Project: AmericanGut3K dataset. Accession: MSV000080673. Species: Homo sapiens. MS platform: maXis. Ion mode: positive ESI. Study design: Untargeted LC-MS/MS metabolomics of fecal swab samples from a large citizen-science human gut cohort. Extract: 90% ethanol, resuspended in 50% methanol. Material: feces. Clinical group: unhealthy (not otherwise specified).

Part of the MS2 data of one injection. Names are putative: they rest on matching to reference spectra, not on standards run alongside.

add_spectrum(id="F1", precursor=257.2220, z="1+", rtS=254, productMz=[184.1330,156.1385,86.0960,185.1370,257.2182,157.1394,75.0984,170.1543,239.1479,198.1512], y=[100.0,67.7,38.1,13.4,10.2,7.7,4.5,3.3,3.3,2.4], ann=["C10H18NO2+ (loss of C4H11N)","C9H18NO+","C5H12N+","","","","","","",""])
Interpretation: C14H29N2O2+; most likely C14H28N2O2 as [M+H]+. No structure assigned. Class: Carboxylic acids and derivatives.

add_spectrum(id="F2", precursor=288.2165, z="1+", rtS=262, productMz=[86.0958,270.2053,198.1481,170.1531,171.1557,204.1594,271.2091,199.1497,85.0648,186.1505], y=[100.0,93.1,82.8,79.5,18.1,17.0,14.4,8.9,8.1,7.5], ann=["C5H12N+","C15H28NO3+ (loss of H2O)","C11H20NO2+ (loss of C4H10O2)","C10H20NO+","","C10H22NO3+ (loss of C5H8O)","","","C5H9O+",""])
Interpretation: The ion is C15H30NO4+. Class: Carboxylic acids and derivatives.

add_spectrum(id="F3", precursor=430.2950, z="1+", rtS=264, productMz=[412.2852,430.2951,337.2522,413.2878,319.2458,199.1467,235.1322,158.0798,211.1473,227.1428], y=[100.0,49.2,32.1,16.4,12.3,11.8,10.1,8.7,8.1,8.1], ann=["C26H38NO3+ (loss of H2O)","precursor","C24H33O+ (loss of C2H7NO3)","","","C15H19+","C14H19O3+","C7H12NO3+","C16H19+","C16H19O+"])
Interpretation: The ion is C26H40NO4+. Class: Steroids and steroid derivatives.

add_spectrum(id="F4", precursor=931.6255, z="1+", rtS=265, productMz=[412.2845,466.3164,430.2954,931.6260,337.2523,413.2883,467.3203,448.3059,431.2993,319.2419], y=[100.0,77.6,52.0,35.4,31.8,27.3,21.9,21.8,14.5,10.8], ann=["C26H38NO3+","C26H44NO6+","C26H40NO4+","precursor","C24H33O+","","","C26H42NO5+","","C24H31+"])
Interpretation: The ion is C52H87N2O12+. Class: Steroids and steroid derivatives.

add_spectrum(id="F5", precursor=230.1748, z="1+", rtS=265, productMz=[146.1170,86.0952,156.1380,230.1750,184.1328,170.1537,198.1484,85.0639,160.1336,147.1220], y=[100.0,82.1,49.3,46.3,30.4,25.5,21.2,20.4,15.4,7.8], ann=["C7H16NO2+ (loss of C5H8O)","C5H12N+","C9H18NO+ (loss of C3H6O2)","precursor","C10H18NO2+ (loss of C2H6O)","C10H20NO+ (loss of C2H4O2)","C11H20NO2+ (loss of CH4O)","C5H9O+","C8H18NO2+ (loss of C4H6O)",""])
Interpretation: C12H24NO3+; most likely C12H23NO3 as [M+H]+. No structure assigned. Class: Carboxylic acids and derivatives.

add_spectrum(id="F6", precursor=198.1486, z="1+", rtS=275, productMz=[86.0957,170.1522,186.0475,174.1935,139.0744,182.0645,168.1124,97.0664,183.1120,87.0965], y=[100.0,42.8,10.8,10.5,9.9,9.9,9.6,9.4,9.4,8.5], ann=["C5H12N+","","","","C8H11O2+ (loss of C3H9N)","","","","",""])
Interpretation: The ion is C11H20NO2+. This ion alone may not settle the call.

add_spectrum(id="F7", precursor=271.2378, z="1+", rtS=276, productMz=[198.1485,170.1540,86.0957,187.1807,271.2394,199.1511,171.1576,184.1315,88.1116,156.1376], y=[100.0,74.7,69.4,13.2,9.8,9.8,6.2,4.5,3.3,3.0], ann=["C11H20NO2+ (loss of C4H11N)","C10H20NO+","C5H12N+","C10H23N2O+ (loss of C5H8O)","precursor","","","","",""])
Interpretation: C15H31N2O2+; most likely C15H30N2O2 as [M+H]+. No structure assigned. Class: Carboxylic acids and derivatives.

add_spectrum(id="F8", precursor=244.1906, z="1+", rtS=286, productMz=[160.1331,170.1532,86.0956,198.1478,244.1899,85.0637,171.1574,161.1367,199.1486,226.1783], y=[100.0,88.8,82.1,59.0,57.1,11.1,10.9,10.0,6.7,4.1], ann=["C8H18NO2+ (loss of C5H8O)","C10H20NO+ (loss of C3H6O2)","C5H12N+","C11H20NO2+ (loss of C2H6O)","precursor","C5H9O+","","","","C13H24NO2+ (loss of H2O)"])
Interpretation: C13H26NO3+; most likely C13H25NO3 as [M+H]+. No structure assigned. Class: Carboxylic acids and derivatives.
Ranked candidates for C13H25NO3 [M+H]+: 10% ethyl (2S)-4-methyl-2-(pentanoylamino)pentanoate, CCCCC(=O)NC(CC(C)C)C(=O)OCC | 5% ethyl 4-methyl-2-(3-methylbutanoylamino)pentanoate, CCOC(=O)C(CC(C)C)NC(=O)CC(C)C | 85% none of these

add_spectrum(id="F9", precursor=899.6360, z="1+", rtS=295, productMz=[414.3005,432.3103,450.3216,415.3029,339.2690,433.3157,451.3242,899.6375,321.2590,201.1641], y=[100.0,41.1,35.3,24.5,13.2,12.1,11.7,9.1,6.0,4.9], ann=["C26H40NO3+","C26H42NO4+","C26H44NO5+","","C24H35O+","","","precursor","","C15H21+"])
Interpretation: The ion is C52H87N2O10+. Class: Steroids and steroid derivatives.

add_spectrum(id="F10", precursor=285.2536, z="1+", rtS=298, productMz=[198.1488,88.1115,86.0958,170.1537,199.1507,285.2540,201.1965,171.1577,89.1148,85.0637], y=[100.0,83.5,71.4,70.1,11.6,11.2,10.9,6.7,4.4,3.1], ann=["C11H20NO2+ (loss of C5H13N)","C5H14N+","C5H12N+","C10H20NO+","","precursor","C11H25N2O+ (loss of C5H8O)","","",""])
Interpretation: C16H33N2O2+; most likely C16H32N2O2 as [M+H]+. No structure assigned. Class: Carboxylic acids and derivatives.

add_spectrum(id="F11", precursor=319.2375, z="1+", rtS=299, productMz=[122.0961,86.0966,198.1479,199.1525,170.1554,95.0846,145.0560,234.1748,319.2397,262.1354], y=[100.0,68.2,42.9,26.3,16.6,12.6,10.5,10.0,9.5,8.9], ann=["C8H12N+","C5H12N+","C11H20NO2+","","","C7H11+","","","precursor",""])
Interpretation: C19H31N2O2+; most likely C19H30N2O2 as [M+H]+. No structure assigned.

add_spectrum(id="F12", precursor=391.2834, z="1+", rtS=308, productMz=[355.2621,337.2522,373.2723,356.2725,145.1011,199.1469,374.2749,338.2578,95.0856,181.1212], y=[100.0,59.5,54.3,21.9,15.0,14.5,13.1,10.2,9.4,8.9], ann=["C24H35O2+ (loss of 2 H2O)","C24H33O+ (loss of 3 H2O)","C24H37O3+ (loss of H2O)","","","C15H19+","","","C7H11+",""])
Interpretation: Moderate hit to 3a,7k-chenodeoxy-cholic-acid, CC(CCC(=O)O)C1CCC2C3C(=O)CC4CC(O)CCC4(C)C3CCC12C; C24H38O4 as [M+H]+. The formula is firmer than the structure. (Lipids and lipid-like molecules / Steroids and steroid derivatives)

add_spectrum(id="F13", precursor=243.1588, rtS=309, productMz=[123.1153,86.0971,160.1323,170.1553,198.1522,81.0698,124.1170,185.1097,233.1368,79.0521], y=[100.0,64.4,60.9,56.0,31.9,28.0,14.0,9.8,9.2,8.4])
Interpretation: Not annotated.

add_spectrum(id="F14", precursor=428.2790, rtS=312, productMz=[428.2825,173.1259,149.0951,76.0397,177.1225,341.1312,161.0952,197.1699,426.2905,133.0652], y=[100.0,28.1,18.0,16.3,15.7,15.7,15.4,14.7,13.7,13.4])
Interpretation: Unknown.

add_spectrum(id="F15", precursor=371.3269, z="1+", rtS=322, productMz=[268.2635,269.2664,371.3278], y=[100.0,15.3,10.5], ann=["C17H34NO+","","precursor"])
Interpretation: The ion is C21H43N2O3+.

add_spectrum(id="F16", precursor=459.3469, z="1+", rtS=325, productMz=[165.0904,166.0942,137.0977,195.1226,457.3071,441.3343,416.2909,298.3108,426.3004,191.1459], y=[100.0,15.4,14.3,13.1,11.4,11.2,8.7,8.6,7.6,7.0], ann=["C10H13O2+","","","","","C29H45O3+ (loss of H2O)","","","",""])
Interpretation: The ion is C29H47O4+. Class: Prenol lipids.

add_spectrum(id="F17", precursor=244.2267, z="1+", rtS=327, productMz=[244.2258,86.0960,170.1555,202.2148,160.1336,227.1996,116.0376,147.1132,95.0868,109.1022], y=[100.0,57.1,29.0,22.2,18.6,15.6,10.9,8.3,7.3,7.1], ann=["precursor","C5H12N+","","C12H28NO+ (loss of C2H2O)","C8H18NO2+ (loss of C6H12)","C14H27O2+ (loss of NH3)","","","",""])
Interpretation: The ion is C14H30NO2+.
Ranked candidates for C14H29NO2 [M+H]+: 13% N-lauroylethanolamine, CCCCCCCCCCCC(=O)NCCO | 87% none of these

add_spectrum(id="F18", precursor=443.3525, z="1+", rtS=337, productMz=[165.0907,443.3488,363.3134,149.0954,89.0624,123.1144,257.2493,441.2590,129.0533,437.1923], y=[100.0,93.6,30.2,19.6,15.4,12.9,12.6,12.3,11.7,10.6], ann=["C10H13O2+","precursor","","C10H13O+","","","","","C6H9O3+",""])
Interpretation: The ion is C29H47O3+. Class: Prenol lipids.
Ranked candidates for C29H46O3 [M+H]+: 15% CC(C)=CCCC(C)=CCCC(C)=CCCC(C)(O)CCc1c(C)c(O)c(C)c(C)c1O | 7% CC(C)=CCCC(C)=CCCC(C)=CCCC(C)(O)CCc1c(C)c(C)c(O)c(O)c1C | 3% CCC(C)=CCCC(C)=CCCC(C)=CCC(C)(O)CCc1c(C)c(O)c(C)c(C)c1O | 75% none of these

add_spectrum(id="F19", precursor=821.4293, z="1+", rtS=344, productMz=[821.4307,469.3634,217.0321,645.3979,470.3631,165.0895,646.4023,204.0882,817.4702,199.0228], y=[100.0,92.1,50.2,39.6,30.7,29.0,22.4,14.6,12.8,12.5], ann=["precursor","C29H50NaO3+","C6H10NaO7+","","","C10H13O2+","","","","C8H7O6+"])
Interpretation: The ion is C41H66NaO15+.

add_spectrum(id="F20", precursor=316.2849, z="1+", rtS=361, productMz=[106.0853,316.2858,255.2310,88.0761,298.2735,256.2384,254.2532,95.0846,299.2770,314.3236], y=[100.0,79.2,37.3,25.1,10.8,5.1,4.8,3.6,3.3,2.8], ann=["C4H12NO2+","precursor","C16H31O2+ (loss of C2H7NO)","C4H10NO+","C18H36NO2+ (loss of H2O)","","","C7H11+","",""])
Interpretation: Level 3: related to the [M+H]+ ion of Lauryl diethanolamide, CCCCCCCCCCCC(=O)N(CCO)CCO, with +C2H4 (+28.0313 Da). That gives C18H37NO3 ([M+H]+). The link is tentative.

add_spectrum(id="F21", precursor=480.3453, z="1+", rtS=369, productMz=[480.3457,104.1069,184.0726,124.9987,240.0991,181.0251,86.0957,166.0620,165.0901,310.3097], y=[100.0,33.9,24.6,8.2,6.7,5.0,4.9,3.2,2.9,2.5], ann=["precursor","C5H14NO+","C5H15NO4P+","C2H6O4P+","C8H19NO5P+","C5H10O5P+","C5H12N+","C5H13NO3P+","C10H13O2+","C20H40NO+"])
Interpretation: C24H51NO6P+; most likely C24H50NO6P as [M+H]+. No structure assigned. Class: Glycerophospholipids.

add_spectrum(id="F22", precursor=463.3028, z="1+", rtS=393, productMz=[463.3038,165.0903,133.0847,89.0584,373.2135,166.0887,232.1289,457.3174,377.2166,370.7401], y=[100.0,21.5,7.5,6.7,4.4,4.1,3.9,3.3,2.7,2.6], ann=["precursor","C10H13O2+","","","","","","","",""])
Interpretation: C25H44NaO6+; most likely C25H44O6 as [M+Na]+. No structure assigned. Class: Benzene and substituted derivatives. This ion alone may not settle the call.

add_spectrum(id="F23", precursor=732.5469, z="1+", rtS=397, productMz=[732.5486,89.0589,133.0852,715.5233,177.1139,729.4489,169.1955,85.0992,716.5254,87.0430], y=[100.0,27.7,24.1,12.8,10.9,6.3,5.3,4.7,4.5,4.5], ann=["precursor","C4H9O2+","C6H13O3+","","C11H15NO+•","","C12H25+","","","C4H7O2+"])
Interpretation: The ion is C36H78NO13+. Class: Organooxygen compounds.

add_spectrum(id="F24", precursor=424.3625, z="1+", rtS=402, productMz=[324.3259,407.3372,89.0592,239.1485,408.3374,133.0856,424.3670,85.1003,257.2486,169.1935], y=[100.0,83.1,20.4,17.6,15.8,14.3,8.9,6.3,5.0,4.2], ann=["C21H42NO+","C22H47O6+ (loss of NH3)","","C10H23O6+","","","","C6H13+","",""])
Interpretation: The ion is C22H50NO6+. Class: Organooxygen compounds.

add_spectrum(id="F25", precursor=372.3110, z="1+", rtS=429, productMz=[106.0495,372.3116,370.3556,88.0403,85.1035,148.1170,267.2625,136.0443,334.3137,107.0491], y=[100.0,29.2,17.3,9.9,5.2,4.1,4.0,3.8,3.8,3.6], ann=["C3H8NO3+","precursor","","","","","","","",""])
Interpretation: The ion is C21H42NO4+. Class: Carboxylic acids and derivatives.

add_spectrum(id="F26", precursor=454.4249, z="1+", rtS=501, productMz=[264.2686,436.4164,418.4100,282.2791,437.4134,265.2778,452.4318,98.9850,406.4141,285.2580], y=[100.0,87.1,24.1,22.8,19.5,18.8,15.2,14.5,11.6,10.9], ann=["C18H34N+","","","C18H36NO+","","","","","",""])
Interpretation: Cer 28:1;O2, C28H55NO3, [M+H]+; ceramide by its class-specific fragments.

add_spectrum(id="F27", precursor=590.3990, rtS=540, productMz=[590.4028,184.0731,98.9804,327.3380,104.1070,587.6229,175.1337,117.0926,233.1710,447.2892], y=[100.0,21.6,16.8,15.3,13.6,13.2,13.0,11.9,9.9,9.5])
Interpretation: No annotation.

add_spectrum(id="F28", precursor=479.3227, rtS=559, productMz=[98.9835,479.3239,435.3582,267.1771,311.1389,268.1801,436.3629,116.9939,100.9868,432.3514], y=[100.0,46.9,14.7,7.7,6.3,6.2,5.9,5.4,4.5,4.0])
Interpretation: Unassigned.

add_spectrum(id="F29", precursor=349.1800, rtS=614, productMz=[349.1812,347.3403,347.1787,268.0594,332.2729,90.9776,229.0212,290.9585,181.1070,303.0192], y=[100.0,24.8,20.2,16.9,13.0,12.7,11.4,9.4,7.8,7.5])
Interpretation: Unknown.

add_spectrum(id="F30", precursor=166.1097, z="1+", rtS=627, productMz=[124.0858,125.0694,149.0819,125.0868,123.0768,122.0860,148.0858,83.0856,83.0580], y=[100.0,8.7,8.7,8.0,5.0,3.8,3.6,3.5,3.3], ann=["C6H10N3+ (loss of CH2N2)","","C7H9N4+ (loss of NH3)","","","","","",""])
Interpretation: C7H12N5+; most likely C7H11N5 as [M+H]+. No structure assigned. Class: Diazines.
Ranked candidates for C7H11N5 [M+H]+: 21% 2-(4,6-dimethylpyrimidin-2-yl)guanidine, Cc1cc(C)nc(N=C(N)N)n1 | 8% 2-(2,6-dimethylpyrimidin-4-yl)guanidine, Cc1cc(N=C(N)N)nc(C)n1 | 71% none of these
